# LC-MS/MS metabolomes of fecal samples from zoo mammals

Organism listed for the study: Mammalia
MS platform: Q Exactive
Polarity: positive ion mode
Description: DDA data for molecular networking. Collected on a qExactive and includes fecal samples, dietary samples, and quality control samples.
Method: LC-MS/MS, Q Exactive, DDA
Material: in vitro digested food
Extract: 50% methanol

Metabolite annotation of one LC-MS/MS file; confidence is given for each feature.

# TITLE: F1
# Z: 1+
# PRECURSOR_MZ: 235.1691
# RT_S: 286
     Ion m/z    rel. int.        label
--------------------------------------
    235.1690          100 C15H23O2+ (precursor)
     93.0698           23      C7H9+
    107.0857           21     C8H11+
    121.1013           21     C9H13+
     57.0701           12      C4H9+
     71.9519           11
    133.1006           10    C10H13+
     79.0541            6      C6H7+
    112.9785            6
    199.1483            6 C15H19+ loss of 2 H2O
    217.1590            6 C15H21O+ loss of H2O
    179.1066            6 C11H15O2+ loss of C4H8
     81.0700            5      C6H9+
    119.0854            5     C9H11+
    195.0867            5
    189.1636            5 C14H21+ loss of CH2O2
    130.9892            5
     67.0544            5      C5H7+
     95.0857            4     C7H11+
    135.0802            4    C9H11O+
    109.1012            4     C8H13+
    175.1476            4 C13H19+ loss of C2H4O2
    135.1170            3    C10H15+
    121.0644            3     C8H9O+
     65.9127            3
    221.9690            3
    104.8813            2
     85.9395            2
-> Composition C15H23O2+; not identified further. (p = 1.00)

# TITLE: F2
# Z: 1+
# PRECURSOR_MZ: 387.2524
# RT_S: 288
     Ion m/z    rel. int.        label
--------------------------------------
    369.2422          100 C24H33O3+ loss of H2O
    351.2318           92 C24H31O2+ loss of 2 H2O
    387.2538           45 C24H35O4+ (precursor)
    333.2219           25 C24H29O+ loss of 3 H2O
    323.2366           15 C23H31O+ loss of CH2O2 + H2O
    107.0858           13     C8H11+
    369.1736           10
    211.1479            7    C16H19+
    269.1547            6
    247.1688            6  C16H23O2+
    241.1593            6   C17H21O+
    213.1270            6   C15H17O+
    341.2473            6 C23H33O2+ loss of CH2O2
    169.1004            5
    352.2362            5
    305.2253            5
     95.0857            5     C7H11+
    145.1013            5    C11H13+
     81.0702            5      C6H9+
     93.0697            4
    227.1417            4
    315.2079            4
    327.2300            4
    109.1005            4     C8H13+
    225.1265            4   C16H17O+
    295.1710            4
    245.1566            4
    243.1391            4
    159.1167            4    C12H15+
    105.0696            4
    235.1505            4
    213.1635            3    C16H21+
    185.1309            3
    209.1335            3
     54.0809            2
-> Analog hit: 12-Ketolithocholic acid | CC(CCC(=O)O)C1CCC2C3CCC4CC(O)CCC4(C)C3CC(=O)C12C | [M+H-H2O]+ | delta +13.9793 | +O -H2. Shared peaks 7, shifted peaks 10. Ion formula C24H35O4+. Reads as CH2 oxidized to a carbonyl. Treat the relationship as a lead only.

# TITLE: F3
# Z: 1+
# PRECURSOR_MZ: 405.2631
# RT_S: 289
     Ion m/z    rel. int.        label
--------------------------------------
    351.2316          100 C24H31O2+ loss of 3 H2O
    369.2421           21 C24H33O3+ loss of 2 H2O
    169.1012           16    C13H13+
    211.1483           12    C16H19+
    333.2214           11 C24H29O+ loss of H8O4
    323.2368           11 C23H31O+ loss of CH6O4
    352.2348            9
    243.1384            8  C16H19O2+
    225.1634            6    C17H21+
    269.1523            6
    305.2260            5    C23H29+
    241.1225            4
    225.1284            4
    387.2533            4
    107.0855            3
    309.2202            3
    315.2113            3
    253.1586            2
    309.1841            2
    235.1477            2
    237.1273            2
     95.0855            2
    213.1271            2
    251.1430            2
    370.2453            2
    227.1792            2
    257.1535            2
    213.1633            2
    341.2476            2
    283.1704            2
    121.1009            2
-> C24H37O5+; most likely C24H36O5 as [M+H]+. No structure assigned. (p = 0.82).
Candidates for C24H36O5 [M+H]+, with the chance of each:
0.08 7beta-hydroxy-3,12-dioxo-5beta-cholan-24-oate, CC(CCC(=O)O)C1CCC2C3C(O)CC4CC(=O)CCC4(C)C3CC(=O)C12C
0.08 CC(CCC(=O)O)C1CC(=O)C2=C3CCC4CC(O)CCC4(C)C3CC(O)C21C
0.84 other

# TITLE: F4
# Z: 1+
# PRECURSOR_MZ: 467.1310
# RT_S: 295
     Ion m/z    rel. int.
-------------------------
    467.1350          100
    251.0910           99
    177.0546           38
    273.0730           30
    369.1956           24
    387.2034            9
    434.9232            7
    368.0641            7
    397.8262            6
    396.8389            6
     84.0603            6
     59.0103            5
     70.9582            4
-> Unassigned.

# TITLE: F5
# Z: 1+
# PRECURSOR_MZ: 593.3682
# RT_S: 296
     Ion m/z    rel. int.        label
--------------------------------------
    253.1949          100    C19H25+
    271.2056           33   C19H27O+
    157.1012           23    C12H13+
     85.0284           21    C4H5O2+
    147.1167           13    C11H15+
    121.1013            9     C9H13+
    113.0598            9    C6H9O2+
     85.0648            9     C5H9O+
    109.1013            9     C8H13+
    159.1172            9    C12H15+
    145.0500            9    C6H9O4+
    127.0385            8    C6H7O3+
    133.1010            8    C10H13+
    107.0851            7     C8H11+
    433.2589            6  C25H37O6+
    254.1991            6
     97.0285            5    C5H5O2+
    131.0855            5    C10H11+
    171.1172            5    C13H15+
    197.1321            5    C15H17+
     95.0857            4     C7H11+
    145.1012            4    C11H13+
    161.1325            4
     67.0543            4
     81.0700            2
    143.0853            2
    135.1169            2
    395.2950            2
-> C33H53O9+; most likely C33H52O9 as [M+H]+. No structure assigned. Class: Steroids and steroid derivatives. (p = 0.99)

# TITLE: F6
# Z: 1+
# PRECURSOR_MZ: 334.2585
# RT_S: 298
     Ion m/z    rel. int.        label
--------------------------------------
    132.0656          100  C5H10NO3+
     86.0601           35    C4H8NO+
    270.2428           17 C16H32NO2+ loss of CH2O2 + H2O
    316.2484           14 C17H34NO4+ loss of H2O
    102.0548           13   C4H8NO2+
     88.0759           12   C4H10NO+
    334.2589           12 C17H36NO5+ (precursor)
    298.2374           11 C17H32NO3+ loss of 2 H2O
     90.0552           10   C3H8NO2+
    252.2314            9 C16H30NO+ loss of CH6O4
    268.2272            8 C16H30NO2+ loss of CH6O3
    288.2541            8 C16H34NO3+ loss of CH2O2
     58.0654            4     C3H8N+
    104.0708            4
    240.2314            3
    116.0706            2
    215.1451            2
    226.2166            2
-> C17H36NO5+; most likely C17H35NO5 as [M+H]+. No structure assigned. (p = 0.98)

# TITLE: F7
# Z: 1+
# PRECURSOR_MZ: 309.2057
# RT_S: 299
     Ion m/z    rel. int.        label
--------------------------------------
    273.1848          100 C18H25O2+ loss of 2 H2O
    291.1952           77 C18H27O3+ loss of H2O
    263.2005           58 C17H27O2+ loss of CH2O2
    245.1901           36 C17H25O+ loss of CH2O2 + H2O
    165.0910           23  C10H13O2+
    119.0856           20     C9H11+
    137.0962           19    C9H13O+
     93.0698           17      C7H9+
    161.0962           17   C11H13O+
    105.0699           16      C8H9+
    121.1010           15     C9H13+
    123.0802           15    C8H11O+
    107.0853           15     C8H11+
    133.1014           15    C10H13+
    255.1744           13 C18H23O+ loss of 3 H2O
    227.1799           12 C17H23+ loss of CH6O4
     95.0855           11     C7H11+
    125.0961           10    C8H13O+
    145.1013           10    C11H13+
    131.0854           10    C10H11+
    149.0960           10   C10H13O+
    163.1118            9   C11H15O+
     81.0699            9      C6H9+
     97.1012            9     C7H13+
    121.0648            8     C8H9O+
    274.1884            8
    173.1322            8    C13H17+
    175.1114            7   C12H15O+
    147.0806            7   C10H11O+
    109.1013            7     C8H13+
    135.0806            7    C9H11O+
    292.1973            7
     57.0338            6     C3H5O+
    135.1170            4
    245.0467            4
    237.1634            3
-> Composition C18H29O4+; not identified further. (p = 1.00)

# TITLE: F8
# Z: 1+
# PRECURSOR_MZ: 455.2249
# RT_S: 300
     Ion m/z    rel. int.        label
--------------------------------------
    455.2250          100 C21H36NaO9+ (precursor)
    211.0941           48 C9H16NaO4+
    267.1201           40 C12H20NaO5+
    245.1385           11  C12H21O5+
    108.1409            3
    292.9404            3
    112.9293            3
    107.9989            3
     75.1098            3
-> C21H36NaO9+; most likely C21H36O9 as [M+Na]+. No structure assigned. (p = 0.96)

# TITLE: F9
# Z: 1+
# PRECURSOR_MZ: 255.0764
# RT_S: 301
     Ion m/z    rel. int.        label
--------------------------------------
    227.0814          100 C13H11N2O2+ loss of CO
    255.0762           76 C14H11N2O3+ (precursor)
    250.9384            4
    232.9290            4
    213.0646            4
    228.0843            3
     89.0725            3
    204.9323            3
    246.7305            3
     97.0269            2
-> C14H11N2O3+; most likely C14H10N2O3 as [M+H]+. No structure assigned. (p = 0.98).
Candidates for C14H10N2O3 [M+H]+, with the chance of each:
0.21 9H-Pyrido(3,4-b)indole-3-carboxylic acid, 1-acetyl-, CC(=O)c1nc(C(=O)O)cc2c1[nH]c1ccccc12
0.04 5-methyl-4-oxo-1H-1,10-phenanthroline-2-carboxylic acid, Cc1cc2cccnc2c2[nH]c(C(=O)O)cc(=O)c12
0.75 other

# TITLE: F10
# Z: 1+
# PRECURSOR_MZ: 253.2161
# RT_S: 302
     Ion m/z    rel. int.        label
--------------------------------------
     95.0856          100     C7H11+
    135.1169           95    C10H15+
     81.0700           95      C6H9+
     83.0855           90     C6H11+
    121.1013           78     C9H13+
     69.0701           69      C5H9+
     97.1013           66     C7H13+
    109.1012           57     C8H13+
    253.2165           42 C16H29O2+ (precursor)
     67.0544           40      C5H7+
    217.1950           38 C16H25+ loss of 2 H2O
    123.1166           35     C9H15+
    133.1013           35    C10H13+
    147.1168           32
    235.2064           31 C16H27O+ loss of H2O
    107.0855           31     C8H11+
     93.0699           31      C7H9+
    111.1168           25     C8H15+
    111.0806           24    C7H11O+
     99.0806           22    C6H11O+
    161.1324           22
     69.0336           22     C4H5O+
    149.1325           21    C11H17+
     85.0649           20     C5H9O+
    139.1118           19    C9H15O+
    125.0963           19    C8H13O+
     55.0546           18      C4H7+
     97.0648           18     C6H9O+
     71.0492           18     C4H7O+
     57.0702           17      C4H9+
    119.0857           16     C9H11+
    137.1325           15    C10H17+
    153.1277           14   C10H17O+
    175.1483           12
     79.0543           11      C6H7+
     91.0542            7      C7H7+
-> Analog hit: FA 18:2;O | [M+H]+ | delta -44.0262 | -C2H4O. (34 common, 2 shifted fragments) Ion C16H29O2+, neutral C16H28O2. The formula is firmer than the structure.

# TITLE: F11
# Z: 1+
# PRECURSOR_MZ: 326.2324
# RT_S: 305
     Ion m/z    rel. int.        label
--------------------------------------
     86.0965          100    C5H12N+
    132.1020           94  C6H14NO2+
    135.1169           21    C10H15+
    177.1275           16   C12H17O+
    133.1013           13    C10H13+
    149.1330           12    C11H17+
    159.1170           10    C12H15+
    262.2160            9 C17H28NO+ loss of CH2O2 + H2O
    128.1071            9   C7H14NO+
     93.0698            9      C7H9+
    107.0857            8     C8H11+
    153.1272            8   C10H17O+
    280.2269            7 C17H30NO2+ loss of CH2O2
    326.2339            7 C18H32NO4+ (precursor)
    253.1949            7
     83.0493            6     C5H7O+
     81.0698            5      C6H9+
    195.1385            5  C12H19O2+
     95.0856            5     C7H11+
    151.1114            5   C10H15O+
    151.1483            3
    233.0352            2
    308.2215            2
     79.0544            2
    121.1011            2
    119.0860            2
    255.1707            2
-> Composition C18H32NO4+; not identified further. Class: Carboxylic acids and derivatives. (p = 1.00).
Candidates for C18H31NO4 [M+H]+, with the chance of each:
0.21 N-<9,10-dihydrojasmonoyl>-(S)-isoleucine, CCCCCC1C(=O)CCC1CC(=O)NC(C(=O)O)C(C)CC
0.79 other

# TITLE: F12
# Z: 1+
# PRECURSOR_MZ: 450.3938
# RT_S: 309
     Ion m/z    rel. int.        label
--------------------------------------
    450.3929          100 C28H52NO3+ (precursor)
    396.3633           54 C28H46N+ loss of 3 H2O
    414.3732           49 C28H48NO+ loss of 2 H2O
    432.3833           41 C28H50NO2+ loss of H2O
    419.2252            8
    184.8757            7
    140.0931            6
-> C28H52NO3+; most likely C28H51NO3 as [M+H]+. No structure assigned. Class: Steroids and steroid derivatives. (p = 0.97)

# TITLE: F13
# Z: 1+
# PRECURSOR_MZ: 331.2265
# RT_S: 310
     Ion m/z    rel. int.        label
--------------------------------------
    313.2160          100 C21H29O2+ loss of H2O
    331.2264           46 C21H31O3+ (precursor)
    175.1120           12   C12H15O+
    314.2187            7
    163.1122            6   C11H15O+
    295.2066            6 C21H27O+ loss of 2 H2O
    151.1115            5   C10H15O+
    267.2104            2
    107.0857            2
    308.8997            2
    109.1012            2
    271.1677            2
-> C21H31O3+; most likely C21H30O3 as [M+H]+. No structure assigned. (p = 0.94).
Candidates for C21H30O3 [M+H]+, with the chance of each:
0.13 3alpha-hydroxy-7-ene-6,20-dione, CC(=O)C1CCC2C3=CC(=O)C4CC(O)CCC4(C)C3CCC12C
0.10 CC12CCC3C(C(=O)C=C4CCCCC43C)C1CC(CC(=O)O)C2
0.07 CC1CC23CCC4(O2)C(=CCC2(C)C(C)CCC42)C=C3C(O)C1O
0.06 CC(C)C1=C2CC=C3C(=O)CC4(O)CC(C)C(CC2(C)CC1O)C34
0.05 7-Ketopregnenolone, CC(=O)C1CCC2C3C(=O)C=C4CC(O)CCC4(C)C3CCC12C
0.59 other

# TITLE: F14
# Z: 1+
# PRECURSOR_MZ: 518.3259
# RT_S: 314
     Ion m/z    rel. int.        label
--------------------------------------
    182.0812          100  C9H12NO3+
    337.2523           69   C24H33O+
    136.0756           49   C8H10NO+
    165.0548           46    C9H9O3+
    319.2419           45    C24H31+
    209.1324           27    C16H17+
    227.1430           22   C16H19O+
    213.1636           19    C16H21+
    264.1227           16 C14H18NO4+
    227.1785           13    C17H23+
    225.1630            9    C17H21+
    211.1484            9    C16H19+
    159.1170            9    C12H15+
    295.2422            8
    199.1478            8    C15H19+
    518.3275            8 C33H44NO4+ (precursor)
    338.2554            7
    107.0854            7     C8H11+
    229.1582            7   C16H21O+
    241.1947            7    C18H25+
     95.0855            7     C7H11+
    309.2575            6
    243.1737            6   C17H23O+
    237.1642            6    C18H21+
    147.1168            6    C11H15+
    451.2413            6
    295.2057            6   C21H27O+
    223.1481            6    C17H19+
    263.1791            5
    185.1326            5    C14H17+
    255.1738            5
     81.0699            5      C6H9+
    241.1587            5   C17H21O+
    121.1009            5     C9H13+
    119.0856            5     C9H11+
    109.1011            5     C8H13+
-> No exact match. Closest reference: Tyr-DCA, CC(CCC(=O)NC(Cc1ccc(O)cc1)C(=O)O)C1CCC2C3CCC4CC(O)CCC4(C)C3CC(O)C12C ([M+H-2H2O]+ 520.3421), shifted by -2.0157 (-H2). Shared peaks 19, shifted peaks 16. Ion formula C33H44NO4+. Treat the relationship as a lead only.

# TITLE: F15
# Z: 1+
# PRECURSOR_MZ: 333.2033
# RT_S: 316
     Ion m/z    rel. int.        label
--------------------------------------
    333.2033          100 C18H30NaO4+ (precursor)
    315.1935           28 C18H28NaO3+ loss of H2O
    269.1069            5
    135.0031            5
    207.0982            4 C10H16NaO3+
    297.2202            4
    100.9251            3
    152.8309            3
     83.9671            3
-> Composition C18H30NaO4+; not identified further. This ion alone may not settle the call. (p = 0.98)

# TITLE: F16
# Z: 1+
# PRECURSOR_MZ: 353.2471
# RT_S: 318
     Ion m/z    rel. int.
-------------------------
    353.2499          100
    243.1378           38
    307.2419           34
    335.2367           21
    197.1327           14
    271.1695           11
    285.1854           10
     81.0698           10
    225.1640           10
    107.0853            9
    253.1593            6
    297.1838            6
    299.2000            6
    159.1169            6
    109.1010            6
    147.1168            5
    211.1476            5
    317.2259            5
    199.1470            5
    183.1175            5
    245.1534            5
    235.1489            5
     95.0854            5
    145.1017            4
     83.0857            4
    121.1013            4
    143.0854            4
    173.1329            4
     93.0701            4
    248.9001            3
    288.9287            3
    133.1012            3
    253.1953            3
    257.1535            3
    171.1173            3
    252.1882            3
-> No confident match or formula.

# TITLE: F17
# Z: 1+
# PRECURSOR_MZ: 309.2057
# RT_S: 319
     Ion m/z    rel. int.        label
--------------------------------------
    291.1950          100 C18H27O3+ loss of H2O
    273.1850           88 C18H25O2+ loss of 2 H2O
    263.2009           59 C17H27O2+ loss of CH2O2
     95.0857           28     C7H11+
     81.0699           26      C6H9+
    165.0907           25  C10H13O2+
    245.1901           24 C17H25O+ loss of CH2O2 + H2O
    264.1712           24
    245.0687           15
    121.1009           14     C9H13+
    119.0856           14     C9H11+
    137.0957           13    C9H13O+
    109.1013           12     C8H13+
    133.1015           12    C10H13+
    263.0804           12
    105.0700           12      C8H9+
    221.9056           12
    145.1012           10    C11H13+
     93.0695           10      C7H9+
    245.0460           10
    123.0805           10    C8H11O+
     97.1012            9     C7H13+
    109.0649            8
    227.1791            8 C17H23+ loss of CH6O4
    309.2044            8 C18H29O4+ (precursor)
    268.0630            7
     95.0493            7
    107.0854            7     C8H11+
    135.0795            7
    171.1174            7
     83.0854            6     C6H11+
     91.0540            6
    286.9240            6
-> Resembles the [M+H]+ spectrum of a known compound (C=CC1(C)CC(O)C2(CCC3C(C)(C(=O)O)CCCC3(C)C2=O)C1, m/z 335.2217); the precursor differs by -C2H2. 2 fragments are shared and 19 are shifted. That gives C18H28O4 ([M+H]+). The formula is firmer than the structure.

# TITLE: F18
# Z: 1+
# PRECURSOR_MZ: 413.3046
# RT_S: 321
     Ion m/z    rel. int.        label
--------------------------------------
    253.1950          100    C19H25+
    271.2054           22   C19H27O+
    395.2957           11 C27H39O2+ loss of H2O
    157.1012            9    C12H13+
    147.1166            8    C11H15+
    254.1986            8
    159.1172            7    C12H15+
    251.1791            7    C19H23+
    109.1011            5     C8H13+
    113.0596            5    C6H9O2+
     85.0646            5     C5H9O+
    215.1793            5    C16H23+
    171.1167            5    C13H15+
    213.1636            5    C16H21+
    133.1013            4    C10H13+
    121.1011            4
    337.2530            4
    107.0856            4
     81.0698            3
    145.1016            3
    143.0860            3
    161.1324            3
-> Composition C27H41O3+; not identified further. (p = 0.99)
